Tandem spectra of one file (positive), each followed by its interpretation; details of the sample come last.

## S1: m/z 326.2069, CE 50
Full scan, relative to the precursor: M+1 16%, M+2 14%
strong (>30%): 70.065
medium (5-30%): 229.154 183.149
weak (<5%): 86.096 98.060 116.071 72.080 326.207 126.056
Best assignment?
Composition C16H28N3O4+; not identified further. (p = 1.00). Elutes at 2.5 min.
Fragment ions: 70.065 = C4H8N+; 86.096 = C5H12N+; 183.149 = C10H19N2O+; 229.154 = C11H21N2O3+ (loss of C5H7NO); 326.207 = precursor

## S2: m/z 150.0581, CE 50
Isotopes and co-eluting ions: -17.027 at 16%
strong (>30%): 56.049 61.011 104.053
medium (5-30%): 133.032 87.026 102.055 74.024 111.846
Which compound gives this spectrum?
Neutral formula C5H11NO2S ([M+H]+); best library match Methionine, SMILES CSCCC(N)C(=O)O. Belongs to Carboxylic acids and derivatives. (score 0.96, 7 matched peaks). Elutes at 2.5 min.
Fragment ions: 56.049 = C3H6N+ (loss of C2H6O2S); 61.011 = C2H5S+ (loss of C3H7NO2); 74.024 = C2H4NO2+ (loss of C3H8S); 87.026 = C4H7S+ (loss of CH5NO2); 102.055 = C4H8NO2+ (loss of CH4S); 104.053 = C4H10NS+ (loss of CH2O2); 133.032 = C5H9O2S+ (loss of NH3)

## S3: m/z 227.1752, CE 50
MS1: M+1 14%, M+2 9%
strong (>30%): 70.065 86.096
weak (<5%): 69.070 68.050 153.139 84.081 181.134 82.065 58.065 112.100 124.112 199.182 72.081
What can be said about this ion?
Composition C12H23N2O2+; not identified further. (p = 1.00). Elutes at 2.5 min.
Fragment ions: 70.065 = C4H8N+; 86.096 = C5H12N+

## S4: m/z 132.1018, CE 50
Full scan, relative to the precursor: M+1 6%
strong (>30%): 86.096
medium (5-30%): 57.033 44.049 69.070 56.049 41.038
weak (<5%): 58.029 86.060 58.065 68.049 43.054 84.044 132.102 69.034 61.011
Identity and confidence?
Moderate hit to Leucine, NC(CC(C)C)C(=O)O; C6H13NO2 as [M+H]+. The formula is firmer than the structure. The isomer Norleucine (CCCCC(N)C(=O)O) fits about as well. Belongs to Carboxylic acids and derivatives. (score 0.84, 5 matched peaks). Elutes at 2.5 min.
Fragment ions: 41.038 = C3H5+ (loss of C3H9NO2); 43.054 = C3H7+ (loss of C3H7NO2); 44.049 = C2H6N+ (loss of C4H8O2); 69.070 = C5H9+ (loss of CH5NO2); 86.096 = C5H12N+ (loss of CH2O2); 132.102 = precursor

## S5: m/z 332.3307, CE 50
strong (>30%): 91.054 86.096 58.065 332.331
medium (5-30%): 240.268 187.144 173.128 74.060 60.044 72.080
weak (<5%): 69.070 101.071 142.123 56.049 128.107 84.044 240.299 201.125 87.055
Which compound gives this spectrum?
Ion C23H42N+, likely [M]+ of C23H42N; structure open. Likely class: Benzene and substituted derivatives. (p = 0.95). Elutes at 2.5 min.
Possible structures for C23H42N [M]+ (probability): benzyl-dodecyl-diethylazanium, CCCCCCCCCCCC[N+](CC)(CC)Cc1ccccc1: 23%; Benzyl-dimethyl-tetradecylammonium, CCCCCCCCCCCCCC[N+](C)(C)Cc1ccccc1: 7%; none of these: 70%
Fragment ions: 58.065 = C3H8N+; 69.070 = C5H9+; 72.080 = C4H10N+; 86.096 = C5H12N+; 91.054 = C7H7+; 240.268 = C16H34N+ (loss of C7H8); 332.331 = precursor

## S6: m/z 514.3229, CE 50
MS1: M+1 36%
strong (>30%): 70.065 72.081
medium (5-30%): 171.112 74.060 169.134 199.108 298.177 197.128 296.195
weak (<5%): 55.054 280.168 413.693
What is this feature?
Ion C24H44N5O7+, likely [M+H]+ of C24H43N5O7; structure open. Likely class: Polypeptides. (p = 0.99). Elutes at 2.5 min.
Possible structures for C24H43N5O7 [M+H]+ (probability): CC(C)C(NC(=O)C(NC(=O)C(NC(=O)C1CCCN1C(=O)C(N)C(C)O)C(C)C)C(C)C)C(=O)O (in silico): 22%; none of these: 78%
Fragment ions: 55.054 = C4H7+; 70.065 = C4H8N+; 72.081 = C4H10N+; 74.060 = C3H8NO+; 169.134 = C9H17N2O+; 171.112 = C8H15N2O2+; 197.128 = C10H17N2O2+; 199.108 = C9H15N2O3+

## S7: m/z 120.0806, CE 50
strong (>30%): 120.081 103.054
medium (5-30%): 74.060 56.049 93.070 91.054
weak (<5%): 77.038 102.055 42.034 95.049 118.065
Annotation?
Composition C8H10N+; not identified further. (p = 1.00). Elutes at 2.5 min.
Fragment ions: 56.049 = C3H6N+ (loss of C5H4); 77.038 = C6H5+ (loss of C2H5N); 91.054 = C7H7+ (loss of CH3N); 93.070 = C7H9+ (loss of HCN); 103.054 = C8H7+ (loss of NH3); 120.081 = precursor

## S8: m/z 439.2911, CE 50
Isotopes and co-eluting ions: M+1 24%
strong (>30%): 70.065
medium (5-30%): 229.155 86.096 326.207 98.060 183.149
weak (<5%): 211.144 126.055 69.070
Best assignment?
Ion C22H39N4O5+, likely [M+H]+ of C22H38N4O5; structure open. Likely class: Polypeptides. (p = 1.00). Elutes at 2.5 min.
Possible structures for C22H38N4O5 [M+H]+ (probability): CC(C)CC(N)C(=O)N1CCCC1C(=O)N1CCCC1C(=O)NC(CC(C)C)C(=O)O: 4%; CCC(C)C(NC(=O)C1CCCN1C(=O)C1CCCN1C(=O)C(N)CC(C)C)C(=O)O (in silico): 4%; CCC(C)C(N)C(=O)N1CCCC1C(=O)N1CCCC1C(=O)NC(C(=O)O)C(C)CC (in silico): 3%; CCC(C)C(N)C(=O)N1CCCC1C(=O)N1CCCC1C(=O)NC(CC(C)C)C(=O)O (in silico): 3%; none of these: 86%
Fragment ions: 70.065 = C4H8N+; 86.096 = C5H12N+; 98.060 = C5H8NO+; 183.149 = C10H19N2O+; 229.155 = C11H21N2O3+; 326.207 = C16H28N3O4+

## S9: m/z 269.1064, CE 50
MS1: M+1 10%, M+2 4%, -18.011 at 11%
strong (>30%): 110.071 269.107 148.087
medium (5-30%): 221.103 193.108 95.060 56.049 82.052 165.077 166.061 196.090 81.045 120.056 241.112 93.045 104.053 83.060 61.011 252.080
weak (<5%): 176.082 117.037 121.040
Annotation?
Ion C11H17N4O2S+, likely [M+H]+ of C11H16N4O2S; structure open. Likely class: Carboxylic acids and derivatives. (p = 0.97). Elutes at 2.5 min.
Possible structures for C11H16N4O2S [M+H]+ (probability): CSCCC1NC(=O)C(Cc2cnc[nH]2)NC1=O (in silico): 17%; none of these: 83%
Fragment ions: 56.049 = C3H6N+; 61.011 = C2H5S+; 81.045 = C4H5N2+; 83.060 = C4H7N2+; 93.045 = C5H5N2+; 95.060 = C5H7N2+; 104.053 = C4H10NS+; 110.071 = C5H8N3+; 117.037 = C5H9OS+; 120.056 = C6H6N3+; 121.040 = C6H5N2O+; 148.087 = C8H10N3+; 165.077 = C7H9N4O+; 166.061 = C7H8N3O2+; 176.082 = C9H10N3O+ (loss of C2H7NOS); 193.108 = C9H13N4O+ (loss of C2H4OS); 196.090 = C9H14N3S+ (loss of C2H3NO2); 221.103 = C10H13N4O2+ (loss of CH4S); 241.112 = C10H17N4OS+ (loss of CO); 252.080 = C11H14N3O2S+ (loss of NH3); 269.107 = precursor

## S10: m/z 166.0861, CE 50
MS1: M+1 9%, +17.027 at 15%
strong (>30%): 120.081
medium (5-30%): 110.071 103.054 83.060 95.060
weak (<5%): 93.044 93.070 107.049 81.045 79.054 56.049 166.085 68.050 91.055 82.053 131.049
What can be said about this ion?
Composition C9H12NO2+; not identified further. Likely class: Carboxylic acids and derivatives. May be an in-source fragment. (p = 1.00). Elutes at 2.5 min.
Fragment ions: 103.054 = C8H7+ (loss of CH5NO2); 120.081 = C8H10N+ (loss of CH2O2); 166.085 = precursor

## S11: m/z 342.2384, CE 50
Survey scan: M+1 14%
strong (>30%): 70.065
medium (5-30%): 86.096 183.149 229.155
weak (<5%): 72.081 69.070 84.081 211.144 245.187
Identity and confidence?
Level 2: diprotin A | C17H31N3O4 | [M+H]+ | C(NC(=O)C1CCCN1C(=O)C(N)C(C)CC)(C(=O)O)C(C)CC A positional isomer or stereoisomer could give the same spectrum. Class: Carboxylic acids and derivatives. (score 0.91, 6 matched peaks). Elutes at 2.5 min.
Fragment ions: 69.070 = C5H9+; 70.065 = C4H8N+; 86.096 = C5H12N+; 183.149 = C10H19N2O+; 211.144 = C11H19N2O2+; 229.155 = C11H21N2O3+

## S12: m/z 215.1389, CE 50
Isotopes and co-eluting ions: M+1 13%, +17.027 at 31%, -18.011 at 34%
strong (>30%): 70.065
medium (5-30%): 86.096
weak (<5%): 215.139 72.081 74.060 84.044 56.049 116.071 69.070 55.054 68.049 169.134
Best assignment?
[M+H]+ of H-Pro-Val-OH (C10H18N2O3); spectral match. CC(C)C(NC(=O)C1CCCN1)C(=O)O. Belongs to Organic acids and derivatives > Carboxylic acids and derivatives. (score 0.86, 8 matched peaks). Elutes at 2.5 min.
Fragment ions: 55.054 = C4H7+; 69.070 = C5H9+; 70.065 = C4H8N+ pyrrolinium (proline/pyrrolidine immonium); 72.081 = C4H10N+ valine immonium; 74.060 = C3H8NO+; 84.044 = C4H6NO+; 86.096 = C5H12N+; 116.071 = C5H10NO2+ (piece *NC(C(=O)O)C(C)C); 169.134 = C9H17N2O+ (loss of CH2O2); 215.139 = precursor

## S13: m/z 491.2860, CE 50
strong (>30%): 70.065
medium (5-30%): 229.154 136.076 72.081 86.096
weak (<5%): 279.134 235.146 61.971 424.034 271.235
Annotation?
Ion C25H39N4O6+, likely [M+H]+ of C25H38N4O6; structure open. (p = 0.99). Elutes at 2.5 min.
Possible structures for C25H38N4O6 [M+H]+ (probability): CC(C)CC(NC(=O)C(N)C(C)C)C(=O)N1CCCC1C(=O)NC(Cc1ccc(O)cc1)C(=O)O (in silico): 7%; CCC(C)C(NC(=O)C(N)C(C)C)C(=O)N1CCCC1C(=O)NC(Cc1ccc(O)cc1)C(=O)O (in silico): 5%; none of these: 88%
Fragment ions: 70.065 = C4H8N+; 72.081 = C4H10N+; 86.096 = C5H12N+; 136.076 = C8H10NO+; 229.154 = C11H21N2O3+

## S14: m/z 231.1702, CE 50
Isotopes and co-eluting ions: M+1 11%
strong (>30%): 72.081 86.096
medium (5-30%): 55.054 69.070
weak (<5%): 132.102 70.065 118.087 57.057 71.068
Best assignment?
Putatively ValylIsoleucine (C11H22N2O3, [M+H]+): CCC(C)C(NC(=O)C(N)C(C)C)C(=O)O Ambiguous: Leucylvaline (CC(C)CC(N)C(=O)NC(C(=O)O)C(C)C) fits too. (Carboxylic acids and derivatives). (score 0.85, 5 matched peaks). Elutes at 2.5 min.
Fragment ions: 55.054 = C4H7+; 70.065 = C4H8N+; 72.081 = C4H10N+; 86.096 = C5H12N+; 132.102 = C6H14NO2+ (loss of C5H9NO)

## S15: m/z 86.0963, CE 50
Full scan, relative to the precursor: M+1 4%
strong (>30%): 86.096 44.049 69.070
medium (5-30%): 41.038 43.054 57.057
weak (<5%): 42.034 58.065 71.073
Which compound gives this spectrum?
Composition C5H12N+; not identified further. May be an in-source fragment. (p = 1.00). Elutes at 2.5 min.
Fragment ions: 41.038 = C3H5+ (loss of C2H7N); 42.034 = C2H4N+ (loss of C3H8); 43.054 = C3H7+ (loss of C2H5N); 44.049 = C2H6N+ (loss of C3H6); 58.065 = C3H8N+ (loss of C2H4); 69.070 = C5H9+ (loss of NH3); 86.096 = precursor

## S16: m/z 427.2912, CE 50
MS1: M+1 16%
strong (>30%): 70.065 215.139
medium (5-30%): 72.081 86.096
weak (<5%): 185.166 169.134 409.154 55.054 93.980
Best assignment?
Ion C21H39N4O5+, likely [M+H]+ of C21H38N4O5; structure open. Likely class: Polypeptides. (p = 0.98). Elutes at 2.5 min.
Possible structures for C21H38N4O5 [M+H]+ (probability): CC(C)CC(NC(=O)C(N)C(C)C)C(=O)N1CCCC1C(=O)NC(C(=O)O)C(C)C: 15%; CCC(C)C(NC(=O)C(N)C(C)C)C(=O)N1CCCC1C(=O)NC(C(=O)O)C(C)C (in silico): 7%; none of these: 78%
Fragment ions: 70.065 = C4H8N+; 72.081 = C4H10N+; 86.096 = C5H12N+; 215.139 = C10H19N2O3+

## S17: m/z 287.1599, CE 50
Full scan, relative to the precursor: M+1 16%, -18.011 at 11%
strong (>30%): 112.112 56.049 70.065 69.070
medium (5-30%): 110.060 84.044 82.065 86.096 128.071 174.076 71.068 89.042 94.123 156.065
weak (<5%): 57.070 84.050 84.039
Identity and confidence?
Composition C13H23N2O5+; not identified further. Likely class: Carboxylic acids and derivatives. (p = 0.92). Elutes at 2.5 min.
Fragment ions: 56.049 = C3H6N+; 57.070 = C4H9+; 69.070 = C5H9+; 70.065 = C4H8N+; 82.065 = C5H8N+; 84.044 = C4H6NO+; 86.096 = C5H12N+; 110.060 = C6H8NO+; 112.112 = C7H14N+; 128.071 = C6H10NO2+; 156.065 = C7H10NO3+; 174.076 = C7H12NO4+

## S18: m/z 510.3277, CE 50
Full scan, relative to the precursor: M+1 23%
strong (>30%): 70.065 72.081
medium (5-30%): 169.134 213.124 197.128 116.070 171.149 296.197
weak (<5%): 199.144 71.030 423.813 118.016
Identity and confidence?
Ion C25H44N5O6+, likely [M+H]+ of C25H43N5O6; structure open. Likely class: Polypeptides. (p = 0.98). Elutes at 2.5 min.
Possible structures for C25H43N5O6 [M+H]+ (probability): CC(C)C(N)C(=O)NC(C(=O)NC(C(=O)N1CCCC1C(=O)N1CCCC1C(=O)O)C(C)C)C(C)C: 53%; none of these: 47%
Fragment ions: 70.065 = C4H8N+; 72.081 = C4H10N+; 116.070 = C5H10NO2+; 169.134 = C9H17N2O+; 171.149 = C9H19N2O+; 197.128 = C10H17N2O2+; 213.124 = C10H17N2O3+; 296.197 = C15H26N3O3+

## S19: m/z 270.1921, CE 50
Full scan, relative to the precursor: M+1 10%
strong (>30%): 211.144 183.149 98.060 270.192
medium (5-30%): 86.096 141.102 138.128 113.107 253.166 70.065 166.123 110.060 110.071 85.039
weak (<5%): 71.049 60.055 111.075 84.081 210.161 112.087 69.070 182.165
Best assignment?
Ion C12H24N5O2+, likely [M+H]+ of C12H23N5O2; structure open. Likely class: Carboxylic acids and derivatives. (p = 0.99). Elutes at 2.5 min.
Possible structures for C12H23N5O2 [M+H]+ (probability): cyclo(L-Leu-Arg), CC(C)CC1NC(=O)C(CCCNC(=N)N)NC1=O: 44%; CCC(C)C1NC(=O)C(CCCNC(=N)N)NC1=O (in silico): 7%; none of these: 49%
Fragment ions: 70.065 = C4H8N+; 71.049 = C4H7O+; 85.039 = C3H5N2O+; 86.096 = C5H12N+; 98.060 = C5H8NO+; 110.060 = C6H8NO+; 110.071 = C5H8N3+; 113.107 = C6H13N2+; 138.128 = C9H16N+; 141.102 = C7H13N2O+; 166.123 = C10H16NO+; 183.149 = C10H19N2O+ (loss of C2H5N3O); 211.144 = C11H19N2O2+ (loss of CH5N3); 253.166 = C12H21N4O2+ (loss of NH3); 270.192 = precursor

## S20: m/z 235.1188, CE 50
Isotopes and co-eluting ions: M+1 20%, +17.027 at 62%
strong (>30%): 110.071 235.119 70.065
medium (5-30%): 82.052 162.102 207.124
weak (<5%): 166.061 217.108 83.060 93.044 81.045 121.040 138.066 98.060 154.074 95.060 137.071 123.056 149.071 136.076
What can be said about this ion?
[M+H]+, C11H14N4O2, O=C1NC(Cc2cnc[nH]2)C(=O)N2CCCC12, Cyclo(his-pro) [level 2] Isomers are not excluded. (Organic acids and derivatives > Carboxylic acids and derivatives). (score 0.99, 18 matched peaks). Elutes at 2.5 min.
Fragment ions: 70.065 = C4H8N+; 81.045 = C4H5N2+; 83.060 = C4H7N2+; 93.044 = C5H5N2+; 95.060 = C5H7N2+; 98.060 = C5H8NO+; 110.071 = C5H8N3+; 121.040 = C6H5N2O+; 123.056 = C6H7N2O+; 137.071 = C7H9N2O+ (loss of C4H6N2O); 138.066 = C6H8N3O+ (loss of C5H7NO); 149.071 = C8H9N2O+ (loss of C3H6N2O); 162.102 = C9H12N3+ (loss of C2H3NO2); 166.061 = C7H8N3O2+ (loss of C4H7N); 207.124 = C10H15N4O+ (loss of CO); 217.108 = C11H13N4O+ (loss of H2O); 235.119 = precursor

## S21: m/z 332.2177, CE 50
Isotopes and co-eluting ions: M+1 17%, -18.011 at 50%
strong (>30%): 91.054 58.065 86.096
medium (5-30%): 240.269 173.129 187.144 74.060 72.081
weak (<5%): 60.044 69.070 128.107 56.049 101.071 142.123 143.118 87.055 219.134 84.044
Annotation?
Ion C15H30N3O5+, likely [M+H]+ of C15H29N3O5; structure open. (p = 0.98). Elutes at 2.5 min.
Possible structures for C15H29N3O5 [M+H]+ (probability): Ile-Thr-Val, CCC(C)C(N)C(=O)NC(C(=O)NC(C(=O)O)C(C)C)C(C)O: 50%; Leu-Thr-Val, CC(C)CC(N)C(=O)NC(C(=O)NC(C(=O)O)C(C)C)C(C)O: 8%; none of these: 42%
Fragment ions: 58.065 = C3H8N+; 60.044 = C2H6NO+; 69.070 = C5H9+; 72.081 = C4H10N+; 74.060 = C3H8NO+; 86.096 = C5H12N+; 91.054 = C7H7+; 173.129 = C8H17N2O2+; 187.144 = C9H19N2O2+

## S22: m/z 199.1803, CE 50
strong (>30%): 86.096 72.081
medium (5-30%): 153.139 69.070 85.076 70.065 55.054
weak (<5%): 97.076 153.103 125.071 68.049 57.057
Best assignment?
Composition C11H23N2O+; not identified further. (p = 0.94). Elutes at 2.6 min.
Fragment ions: 55.054 = C4H7+; 69.070 = C5H9+; 70.065 = C4H8N+; 72.081 = C4H10N+; 85.076 = C4H9N2+; 86.096 = C5H12N+; 153.139 = C9H17N2+ (loss of C2H6O)

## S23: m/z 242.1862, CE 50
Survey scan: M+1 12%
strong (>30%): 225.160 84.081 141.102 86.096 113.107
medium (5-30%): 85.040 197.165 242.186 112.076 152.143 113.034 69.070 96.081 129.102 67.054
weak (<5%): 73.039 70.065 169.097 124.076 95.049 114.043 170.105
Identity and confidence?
Ion C12H24N3O2+, likely [M+H]+ of C12H23N3O2; structure open. (p = 0.74). Elutes at 2.6 min.
Possible structures for C12H23N3O2 [M+H]+ (probability): 3-(4-aminobutyl)-6-(2-methylpropyl)piperazine-2,5-dione, CC(C)CC1NC(=O)C(CCCCN)NC1=O: 34%; 3-(4-aminobutyl)-6-[(2S)-butan-2-yl]piperazine-2,5-dione, CCC(C)C1NC(=O)C(CCCCN)NC1=O (in silico): 12%; none of these: 54%
Fragment ions: 67.054 = C5H7+; 69.070 = C5H9+; 70.065 = C4H8N+; 73.039 = C2H5N2O+; 84.081 = C5H10N+; 85.040 = C3H5N2O+; 86.096 = C5H12N+; 96.081 = C6H10N+; 112.076 = C6H10NO+; 113.034 = C4H5N2O2+; 113.107 = C6H13N2+; 129.102 = C6H13N2O+; 141.102 = C7H13N2O+; 152.143 = C10H18N+ (loss of C2H6N2O2); 169.097 = C8H13N2O2+ (loss of C4H11N); 197.165 = C11H21N2O+ (loss of CH3NO); 225.160 = C12H21N2O2+ (loss of NH3); 242.186 = precursor

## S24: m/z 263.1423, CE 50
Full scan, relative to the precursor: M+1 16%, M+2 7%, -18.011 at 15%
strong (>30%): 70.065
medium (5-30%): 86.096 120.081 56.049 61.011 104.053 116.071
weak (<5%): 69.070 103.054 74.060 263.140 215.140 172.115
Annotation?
Composition C11H23N2O3S+; not identified further. Likely class: Carboxylic acids and derivatives. (p = 1.00). Elutes at 2.6 min.
Fragment ions: 56.049 = C3H6N+; 61.011 = C2H5S+; 70.065 = C4H8N+; 86.096 = C5H12N+; 104.053 = C4H10NS+; 116.071 = C5H10NO2+; 120.081 = C8H10N+; 263.140 = precursor

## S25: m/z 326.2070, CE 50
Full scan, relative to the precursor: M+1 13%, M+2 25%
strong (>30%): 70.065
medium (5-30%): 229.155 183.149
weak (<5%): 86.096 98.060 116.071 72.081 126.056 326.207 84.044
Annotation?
Composition C16H28N3O4+; not identified further. (p = 1.00). Elutes at 2.6 min.
Fragment ions: 70.065 = C4H8N+; 86.096 = C5H12N+; 183.149 = C10H19N2O+; 229.155 = C11H21N2O3+ (loss of C5H7NO); 326.207 = precursor

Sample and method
Source: Escherichia coli
Acquired on: Thermo Orbitrap Exploris 240
This injection: dose: 4x MIC; time: 2 h; strain: clinical isolate; material: culture supernatant
Dataset: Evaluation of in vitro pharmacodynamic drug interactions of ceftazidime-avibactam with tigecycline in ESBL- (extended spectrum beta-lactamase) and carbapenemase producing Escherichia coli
